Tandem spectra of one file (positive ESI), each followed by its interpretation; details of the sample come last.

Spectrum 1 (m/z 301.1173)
102.0909:3
103.0540:5 (C8H7+ (loss of C8H10N2O4))
105.0696:23 (C8H9+ (loss of C8H8N2O4))
106.0647:8 (C7H8N+ (loss of C9H9NO4))
120.0805:25 (C8H10N+ (loss of C8H7NO4))
131.0489:11 (C9H7O+ (loss of C7H10N2O3))
136.0390:9 (C7H6NO2+ (loss of C9H11NO2))
143.0938:4
148.0753:36 (C9H10NO+ (loss of C7H7NO3))
154.0492:3
255.1122:34 (C15H15N2O2+ (loss of CH2O2))
256.0923:4
261.0750:4
265.1425:6
283.1070:77 (C16H15N2O3+ (loss of H2O))
284.0891:4
284.1115:5
301.1175:100 (C16H17N2O4+ precursor)
Annotation?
Composition C16H17N2O4+; not identified further. RT = 2.6 min

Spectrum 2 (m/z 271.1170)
81.0697:10 (C6H9+ (loss of C7H10O6))
83.0126:14 (C4H3O2+ (loss of C9H16O4))
95.0489:100 (C6H7O+ (loss of C7H12O5))
95.0854:10 (C7H11+ (loss of C6H8O6))
105.0697:23 (C8H9+ (loss of C5H10O6))
113.0593:11 (C6H9O2+ (loss of C7H10O4))
125.0231:15 (C6H5O3+ (loss of C7H14O3))
141.0543:32 (C7H9O3+ (loss of C6H10O3))
163.0725:12
169.0489:8 (C8H9O4+ (loss of C5H10O2))
177.0542:60 (C10H9O3+ (loss of C3H10O3))
193.0855:55 (C11H13O3+ (loss of C2H6O3))
195.0648:24 (C10H11O4+ (loss of C3H8O2))
211.0957:17 (C11H15O4+ (loss of C2H4O2))
235.0960:24 (C13H15O4+ (loss of 2 H2O))
247.0918:24
253.1067:36 (C13H17O5+ (loss of H2O))
271.1140:15 (C13H19O6+ precursor)
Which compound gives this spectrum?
Likely formula C13H18O6 ([M+H]+, ion C13H19O6+). RT = 2.0 min.
Candidates for C13H18O6 [M+H]+, with the chance of each: 0.12 CC(=O)CC(O)CC(O)Cc1cc(O)c(C)c(=O)o1 (in silico); 0.88 other

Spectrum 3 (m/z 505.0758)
259.0536:1
266.9552:1
290.9916:1
309.0025:14
310.0048:1
327.0135:2
376.9908:1
401.0286:2
402.9710:1
417.0226:1
419.0384:6
420.9827:2
445.0179:9
463.0284:29
463.1268:1
464.0294:3
487.0659:4 (C26H15O10+ (loss of H2O))
505.0746:100 (C26H17O11+ precursor)
Identity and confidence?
Formula only (level 4): ion C26H17O11+; adduct uncertain. RT = 0.9 min

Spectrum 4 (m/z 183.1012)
67.0542:12 (C5H7+ (loss of C5H8O3))
79.0540:27 (C6H7+ (loss of C4H8O3))
81.0697:12 (C6H9+ (loss of C4H6O3))
91.0540:10 (C7H7+ (loss of C3H8O3))
93.0697:27 (C7H9+ (loss of C3H6O3))
95.0853:13 (C7H11+ (loss of C3H4O3))
97.0646:14
109.1009:24 (C8H13+ (loss of C2H2O3))
113.9634:20
119.0852:32 (C9H11+ (loss of CH2O2 + H2O))
121.1008:12 (C9H13+ (loss of CH2O3))
123.0437:17 (C7H7O2+ (loss of C3H8O))
123.0801:23 (C8H11O+ (loss of C2H4O2))
131.9739:8
137.0958:29 (C9H13O+ (loss of CH2O2))
147.0801:31 (C10H11O+ (loss of 2 H2O))
165.0906:100 (C10H13O2+ (loss of H2O))
183.1011:74 (C10H15O3+ precursor)
Best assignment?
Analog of Loliolide (CC1(C)CC(O)CC2(C)OC(=O)C=C12); mass difference -14.0157, -CH2. Formula C10H14O3, [M+H]+. The link is tentative. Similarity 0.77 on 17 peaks. RT = 1.5 min

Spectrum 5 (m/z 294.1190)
81.0333:7 (C5H5O+)
109.0282:11 (C6H5O2+ (loss of C6H11N5O2))
132.9951:6
136.0615:100 (C5H6N5+ (loss of C7H10O4))
257.0804:10
258.0838:3
What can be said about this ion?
Likely formula C12H15N5O4 ([M+H]+, ion C12H16N5O4+). RT = 0.6 min.
Candidates for C12H15N5O4 [M+H]+, with the chance of each: 0.23 COC(=O)C1CC(n2cnc3c(N)ncnc32)OC1CO; 0.03 CC(=O)OC1CC(n2cnc3c(N)ncnc32)OC1CO; 0.74 other

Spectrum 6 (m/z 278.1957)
81.0698:16 (C6H9+ (loss of C7H19NO5))
93.0696:16 (C7H9+ (loss of C6H19NO5))
95.0853:15 (C7H11+ (loss of C6H17NO5))
119.0851:12 (C9H11+ (loss of C4H17NO5))
121.1011:14 (C9H13+ (loss of C4H15NO5))
149.0231:32
165.0906:36 (C10H13O2+ (loss of C3H15NO3))
179.1064:13 (C11H15O2+ (loss of C2H13NO3))
183.1012:52 (C10H15O3+ (loss of C3H13NO2))
197.1167:24 (C11H17O3+ (loss of C2H11NO2))
201.1116:100 (C10H17O4+ (loss of C3H11NO))
215.1272:25 (C11H19O4+ (loss of C2H9NO))
217.0486:12
217.0794:12
233.1376:26 (C11H21O5+ (loss of C2H7N))
235.0935:94
237.1088:33
261.0745:42
Best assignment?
Composition C13H28NO5+; not identified further. Another ion of the same compound would help confirm this. RT = 2.6 min

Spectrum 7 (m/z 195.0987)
69.0447:4
81.0333:16 (C5H5O+ (loss of C4H11NaO2))
109.0282:17
113.9634:10
127.0388:3
131.9740:7
137.0231:4
149.0594:7
150.0908:3
155.0335:11
163.0723:4
165.0879:100 (C8H14NaO2+ (loss of CH2O))
177.0542:14
178.0858:11
195.0994:3 (C9H16NaO3+ precursor)
Best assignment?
Composition C9H16NaO3+; not identified further. Possibly formed in the source. RT = 2.3 min

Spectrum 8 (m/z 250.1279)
95.0488:7 (C6H7O+ (loss of C4H13NO5))
127.0387:15 (C6H7O3+ (loss of C4H13NO3))
135.0802:7 (C9H11O+ (loss of CH9NO5))
137.0231:34 (C7H5O3+ (loss of C3H15NO3))
151.0750:25 (C9H11O2+ (loss of CH9NO4))
155.0335:31 (C7H7O4+ (loss of C3H13NO2))
155.0697:12 (C8H11O3+ (loss of C2H9NO3))
168.9579:23
173.0441:16 (C7H9O5+ (loss of C3H11NO))
179.0698:30 (C10H11O3+ (loss of H9NO3))
185.0117:15
186.9685:13
196.9526:15
197.0805:58 (C10H13O4+ (loss of 2 H2O + NH3))
210.9907:13
215.0909:100 (C10H15O5+ (loss of H2O + NH3))
229.0014:11
233.1014:22 (C10H17O6+ (loss of NH3))
Identity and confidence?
Likely formula C10H16O6 ([M+NH4]+, ion C10H20NO6+). RT = 0.4 min

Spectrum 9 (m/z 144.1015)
69.0699:3 (C5H9+ (loss of C2H5NO2))
70.0651:4 (C4H8N+ (loss of C3H6O2))
71.0490:11 (C4H7O+ (loss of C3H7NO))
79.0541:7 (C6H7+ (loss of CH7NO2))
83.0489:5 (C5H7O+ (loss of C2H7NO))
84.9595:10
85.0282:3 (C4H5O2+ (loss of C3H9N))
86.0598:9 (C4H8NO+ (loss of C3H6O))
97.0646:16 (C6H9O+ (loss of CH5NO))
98.0598:5 (C5H8NO+ (loss of C2H6O))
99.0439:3 (C5H7O2+ (loss of C2H7N))
102.0548:7 (C4H8NO2+ (loss of C3H6))
102.9701:3
113.0595:7 (C6H9O2+ (loss of CH5N))
122.0189:9
125.0595:6
126.0546:4
144.1016:100 (C7H14NO2+ precursor)
What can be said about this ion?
Composition C7H14NO2+; not identified further. RT = 0.3 min

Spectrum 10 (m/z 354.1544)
79.0541:6 (C6H7+)
81.0333:10 (C5H5O+)
109.0282:100 (C6H5O2+)
110.0315:5
121.1010:6 (C9H13+)
123.0438:5 (C7H7O2+)
137.0231:39 (C7H5O3+)
155.0339:6 (C7H7O4+ (loss of C10H17NO3))
156.9870:11
165.0906:11 (C10H13O2+ (loss of C7H11NO5))
177.0156:6
183.1012:35 (C10H15O3+ (loss of C7H9NO4))
313.0310:81
314.0350:9
332.0146:5
337.1272:16 (C17H21O7+ (loss of NH3))
Annotation?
Likely formula C17H20O7 ([M+NH4]+, ion C17H24NO7+). RT = 0.7 min

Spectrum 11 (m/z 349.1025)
108.0441:22 (C6H6NO+)
121.1010:3 (C9H13+)
126.0546:3
132.0564:3
136.0391:30 (C7H6NO2+)
150.0182:3
165.0909:3
178.0493:3 (C9H8NO3+ (loss of C7H9NO4))
223.0930:7
263.0392:3
303.0968:58 (C15H15N2O5+ (loss of CH2O2))
304.1002:5
307.0448:4
308.0463:3
309.0441:6
331.0915:74 (C16H15N2O6+ (loss of H2O))
332.0958:7
349.1019:100 (C16H17N2O7+ precursor)
What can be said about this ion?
Composition C16H17N2O7+; not identified further. RT = 1.5 min

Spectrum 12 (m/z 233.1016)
95.0489:31 (C6H7O+ (loss of C4H10O5))
109.0646:18 (C7H9O+ (loss of C3H8O5))
111.0439:15 (C6H7O2+ (loss of C4H10O4))
123.0802:27 (C8H11O+ (loss of C2H6O5))
133.0644:15 (C9H9O+ (loss of CH8O5))
137.0231:15 (C7H5O3+ (loss of C3H12O3))
137.0595:20 (C8H9O2+ (loss of C2H8O4))
151.0750:80 (C9H11O2+ (loss of CH6O4))
155.0336:79 (C7H7O4+ (loss of C3H10O2))
155.0698:68 (C8H11O3+ (loss of C2H6O3))
161.0593:17 (C10H9O2+ (loss of H8O4))
173.0440:45 (C7H9O5+ (loss of C3H8O))
179.0698:74 (C10H11O3+ (loss of 3 H2O))
185.0117:29
197.0804:100 (C10H13O4+ (loss of 2 H2O))
210.9909:23
215.0908:98 (C10H15O5+ (loss of H2O))
229.0015:26
What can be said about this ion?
Composition C10H17O6+; not identified further. May be an in-source fragment of scan 8. RT = 0.5 min

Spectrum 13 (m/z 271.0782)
69.0699:9 (C5H9+)
81.0697:9 (C6H9+ (loss of C4H7NaO7))
83.0854:7 (C6H11+ (loss of C4H5NaO7))
95.0854:17 (C7H11+ (loss of C3H5NaO7))
109.0283:6 (C6H5O2+ (loss of C4H11NaO5))
109.1010:7 (C8H13+ (loss of C2H3NaO7))
121.1010:5
172.0155:7
194.0926:9
207.1251:7
209.0418:27 (C8H10NaO5+ (loss of C2H6O2))
220.0856:6
222.0863:6
224.0549:12
239.0523:37 (C9H12NaO6+ (loss of CH4O))
253.0681:76 (C10H14NaO6+ (loss of H2O))
254.1124:5
271.0785:100 (C10H16NaO7+ precursor)
Identity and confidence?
Likely formula C10H16O7 ([M+Na]+, ion C10H16NaO7+). RT = 0.5 min

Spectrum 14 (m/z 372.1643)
79.0541:6 (C6H7+)
81.0334:10 (C5H5O+)
95.0490:9 (C6H7O+)
101.0596:6 (C5H9O2+)
108.0440:4
109.0282:73 (C6H5O2+)
111.0439:6 (C6H7O2+)
121.1009:8 (C9H13+)
129.0544:8 (C6H9O3+)
137.0230:22 (C7H5O3+)
137.0959:6 (C9H13O+)
141.0546:5 (C7H9O3+)
147.0648:12 (C6H11O4+)
165.0905:15 (C10H13O2+)
183.0651:5 (C9H11O4+ (loss of C8H15NO4))
183.1011:13 (C10H15O3+ (loss of C7H11NO5))
201.1117:100 (C10H17O4+ (loss of C7H9NO4))
202.1149:5
Which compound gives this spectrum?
Likely formula C17H22O8 ([M+NH4]+, ion C17H26NO8+). RT = 0.7 min

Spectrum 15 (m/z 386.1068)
60.0445:100
81.0334:14 (C5H5O+)
109.0281:4 (C6H5O2+)
142.0860:3
155.0335:8 (C7H7O4+)
205.0831:14
314.1583:3
Identity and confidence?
Precursor ion composition C16H20NO10+; no structure assigned. RT = 2.3 min

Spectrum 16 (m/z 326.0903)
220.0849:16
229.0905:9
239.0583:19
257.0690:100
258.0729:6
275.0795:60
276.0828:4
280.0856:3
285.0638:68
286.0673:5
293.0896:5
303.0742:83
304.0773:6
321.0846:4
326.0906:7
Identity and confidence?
Unassigned. RT = 1.5 min

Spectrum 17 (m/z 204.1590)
55.0544:13 (C4H7+ (loss of C6H15NO3))
83.0853:55 (C6H11+ (loss of C4H11NO3))
87.0439:9 (C4H7O2+ (loss of C6H15NO))
100.1119:30 (C6H14N+ (loss of C4H8O3))
101.0960:4 (C6H13O+ (loss of C4H9NO2))
118.1224:100 (C6H16NO+ (loss of C4H6O2))
119.1259:4
139.9819:9
144.1016:12 (C7H14NO2+ (loss of C3H8O))
163.0751:3
186.1486:20 (C10H20NO2+ (loss of H2O))
204.1590:59 (C10H22NO3+ precursor)
What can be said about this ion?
Composition C10H22NO3+; not identified further. RT = 2.7 min

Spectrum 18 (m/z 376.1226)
81.0333:100 (C5H5O+)
82.0367:4
109.0282:5 (C6H5O2+)
137.0230:3
141.0543:99 (C7H9O3+)
142.0576:4
155.0336:9 (C7H7O4+)
215.0547:17 (C9H11O6+ (loss of C6H11NO4))
335.0725:5
Annotation?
Likely formula C15H18O10 ([M+NH4]+, ion C15H22NO10+). RT = 2.1 min

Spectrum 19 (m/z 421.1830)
62.9819:4
136.0617:3
145.0236:5
153.0544:4 (C8H9O3+)
171.0017:5
173.0183:3
203.0289:4
217.0079:29
221.0779:100 (C10H14NaO4+)
222.0811:12
223.0936:68 (C10H16NaO4+ (loss of C10H14O4))
389.0435:11
421.1807:4 (C20H30NaO8+ precursor)
What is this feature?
Likely formula C20H30O8 ([M+Na]+, ion C20H30NaO8+). RT = 0.8 min.
Candidates for C20H30O8 [M+Na]+, with the chance of each: 0.17 CC(O)CC1CCC(=O)C=CC(=O)OC(CC(C)O)CCC(O)C=CC(=O)O1 (in silico); 0.83 other

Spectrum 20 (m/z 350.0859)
60.0445:100 (C2H6NO+)
81.0334:5 (C5H5O+)
109.0282:66 (C6H5O2+)
137.0230:34 (C7H5O3+)
154.0494:17 (C7H8NO3+ (loss of C9H8O5))
196.0601:6 (C9H10NO4+ (loss of C7H6O4))
310.0365:5
Which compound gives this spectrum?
Best ion formula, uncertain: C16H16NO8+. RT = 0.6 min

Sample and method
Organism listed for the study: Alternaria
MS platform: Q Exactive
Study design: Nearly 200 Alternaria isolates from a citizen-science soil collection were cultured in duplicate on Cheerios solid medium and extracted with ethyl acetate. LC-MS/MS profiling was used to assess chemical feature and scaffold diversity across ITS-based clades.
Extract: ethyl acetate
Method: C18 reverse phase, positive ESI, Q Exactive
Study: Chemical and Genetic Fungal Diversity
